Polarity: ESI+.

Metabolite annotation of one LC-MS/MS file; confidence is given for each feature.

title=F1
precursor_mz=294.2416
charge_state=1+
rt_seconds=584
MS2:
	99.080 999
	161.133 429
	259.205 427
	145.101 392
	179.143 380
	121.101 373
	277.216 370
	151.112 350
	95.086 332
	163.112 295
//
Composition C18H32NO2+; not identified further. Confidence 0.98.

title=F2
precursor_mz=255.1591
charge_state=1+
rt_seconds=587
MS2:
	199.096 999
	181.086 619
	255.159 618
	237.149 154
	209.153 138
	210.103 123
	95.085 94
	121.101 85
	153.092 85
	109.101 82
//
Composition C14H23O4+; not identified further. Confidence 1.00.

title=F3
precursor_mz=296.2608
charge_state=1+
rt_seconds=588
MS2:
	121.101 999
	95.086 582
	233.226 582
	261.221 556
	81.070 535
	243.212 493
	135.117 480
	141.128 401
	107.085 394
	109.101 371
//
Composition C18H34NO2+; not identified further. Confidence 0.98.

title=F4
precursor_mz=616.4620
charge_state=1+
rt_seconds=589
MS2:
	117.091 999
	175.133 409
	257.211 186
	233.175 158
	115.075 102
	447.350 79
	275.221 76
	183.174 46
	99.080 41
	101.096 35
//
Assigned ions: 257.211 C15H29O3+, 175.133 C9H19O3+, 117.091 C6H13O2+. [M+NH4]+ of C30H62O11: PPG (10), CC(O)COC(C)COC(C)COC(C)COC(C)COC(C)COC(C)COC(C)COC(C)COC(C)CO, or an isomer much like it. Likely class: Organooxygen compounds. Confidence 0.92.
Ranked candidates for C30H62O11 [M+NH4]+: 47% PPG (10), CC(O)COC(C)COC(C)COC(C)COC(C)COC(C)COC(C)COC(C)COC(C)COC(C)CO | 10% CC(O)COC(C)COC(C)COC(C)COC(C)COCC(C)OCC(C)OCC(C)OCC(C)OCC(C)O | 43% something else

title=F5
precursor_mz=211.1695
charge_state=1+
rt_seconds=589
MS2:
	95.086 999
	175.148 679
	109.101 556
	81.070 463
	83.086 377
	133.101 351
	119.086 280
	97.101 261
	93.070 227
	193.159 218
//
Composition C13H23O2+; not identified further. Confidence 1.00.

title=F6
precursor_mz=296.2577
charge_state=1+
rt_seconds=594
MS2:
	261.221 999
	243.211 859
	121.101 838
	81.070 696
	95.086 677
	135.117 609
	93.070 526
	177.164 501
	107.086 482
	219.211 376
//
Composition C18H34NO2+; not identified further. Confidence 0.99.

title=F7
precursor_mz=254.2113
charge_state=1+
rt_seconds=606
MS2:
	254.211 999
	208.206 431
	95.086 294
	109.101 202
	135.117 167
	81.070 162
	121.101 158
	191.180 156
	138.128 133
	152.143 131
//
Composition C15H28NO2+; not identified further. Confidence 0.99.

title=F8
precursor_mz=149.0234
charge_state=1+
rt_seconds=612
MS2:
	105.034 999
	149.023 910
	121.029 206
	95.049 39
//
Composition C8H5O3+; not identified further. Confidence 0.99.

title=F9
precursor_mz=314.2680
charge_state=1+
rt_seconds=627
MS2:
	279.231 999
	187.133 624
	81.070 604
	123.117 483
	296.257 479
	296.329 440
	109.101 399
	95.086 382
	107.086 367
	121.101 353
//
Peaks explained: 296.257 C18H34NO2+, 279.231 C18H31O2+, 187.133 C10H19O3+, 123.117 C9H15+, 109.101 C8H13+, 81.070 C6H9+. Composition C18H36NO3+; not identified further. Confidence 1.00.

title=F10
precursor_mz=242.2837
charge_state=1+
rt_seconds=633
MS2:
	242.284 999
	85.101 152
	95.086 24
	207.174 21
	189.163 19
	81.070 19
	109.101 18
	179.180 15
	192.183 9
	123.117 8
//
Composition C16H36N+; not identified further. Likely class: Organonitrogen compounds. Confidence 1.00.

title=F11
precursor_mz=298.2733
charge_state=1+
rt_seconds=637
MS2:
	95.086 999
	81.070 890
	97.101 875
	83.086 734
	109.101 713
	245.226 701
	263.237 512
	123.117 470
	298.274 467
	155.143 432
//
Composition C18H36NO2+; not identified further. Likely class: Fatty Acyls. Confidence 1.00.

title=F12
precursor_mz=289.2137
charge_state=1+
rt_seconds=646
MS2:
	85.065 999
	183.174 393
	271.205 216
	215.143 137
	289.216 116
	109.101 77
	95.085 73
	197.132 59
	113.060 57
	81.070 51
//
Fragment formulas: 271.205 C19H27O+, 183.174 C12H23O+, 85.065 C5H9O+. Composition C19H29O2+; not identified further. Confidence 1.00.

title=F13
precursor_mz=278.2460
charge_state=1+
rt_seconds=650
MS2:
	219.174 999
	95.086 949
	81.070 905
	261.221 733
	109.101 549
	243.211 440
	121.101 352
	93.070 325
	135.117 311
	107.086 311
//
Peaks explained: 261.221 C18H29O+, 219.174 C15H23O+, 95.086 C7H11+, 81.070 C6H9+. Composition C18H32NO+; not identified further. Confidence 0.96.

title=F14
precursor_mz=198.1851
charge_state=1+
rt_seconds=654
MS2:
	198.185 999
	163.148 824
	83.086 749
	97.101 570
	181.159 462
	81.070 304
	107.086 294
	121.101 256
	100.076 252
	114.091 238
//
Peaks explained: 181.159 C12H21O+, 163.148 C12H19+, 97.101 C7H13+, 83.086 C6H11+. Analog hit: 3-hydroxylauric acid | CCCCCCCCCC(O)CC(=O)O | [M+H-H2O]+ | delta -0.9840 | +HN -O. (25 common, 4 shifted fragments) Ion formula C12H24NO+. Reads as O replaced by NH (such as acid to amide).

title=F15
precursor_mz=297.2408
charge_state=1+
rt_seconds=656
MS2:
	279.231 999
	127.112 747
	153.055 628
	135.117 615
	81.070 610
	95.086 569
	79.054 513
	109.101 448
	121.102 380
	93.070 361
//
Peaks explained: 279.231 C18H31O2+, 127.112 C8H15O+. Composition C18H33O3+; not identified further. Confidence 1.00.

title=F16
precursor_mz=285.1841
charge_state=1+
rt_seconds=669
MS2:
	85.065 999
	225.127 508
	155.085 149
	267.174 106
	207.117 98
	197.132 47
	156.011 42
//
Composition C19H25O2+; not identified further. Confidence 1.00.

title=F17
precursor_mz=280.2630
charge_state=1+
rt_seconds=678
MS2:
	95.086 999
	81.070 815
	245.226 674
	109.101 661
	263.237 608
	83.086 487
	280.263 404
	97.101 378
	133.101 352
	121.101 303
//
Composition C18H34NO+; not identified further. Likely class: Fatty Acyls. Confidence 0.99.

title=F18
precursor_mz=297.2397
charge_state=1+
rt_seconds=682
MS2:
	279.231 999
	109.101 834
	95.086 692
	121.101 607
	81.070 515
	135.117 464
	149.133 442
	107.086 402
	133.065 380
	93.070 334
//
Fragment formulas: 279.231 C18H31O2+, 109.101 C8H13+. Composition C18H33O3+; not identified further. Confidence 1.00.

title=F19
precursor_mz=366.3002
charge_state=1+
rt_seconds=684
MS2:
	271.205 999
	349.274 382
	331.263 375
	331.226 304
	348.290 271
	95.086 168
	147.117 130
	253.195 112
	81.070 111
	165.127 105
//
Main product ions: 349.274 C22H37O3+, 348.290 C22H38NO2+, 331.263 C22H35O2+, 271.205 C19H27O+. Composition C22H40NO3+; not identified further. Confidence 1.00.

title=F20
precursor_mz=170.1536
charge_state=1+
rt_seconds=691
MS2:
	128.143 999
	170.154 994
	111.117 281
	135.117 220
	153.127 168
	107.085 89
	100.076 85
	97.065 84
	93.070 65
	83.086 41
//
Likely formula C10H19NO ([M+H]+, ion C10H20NO+). Confidence 0.81.
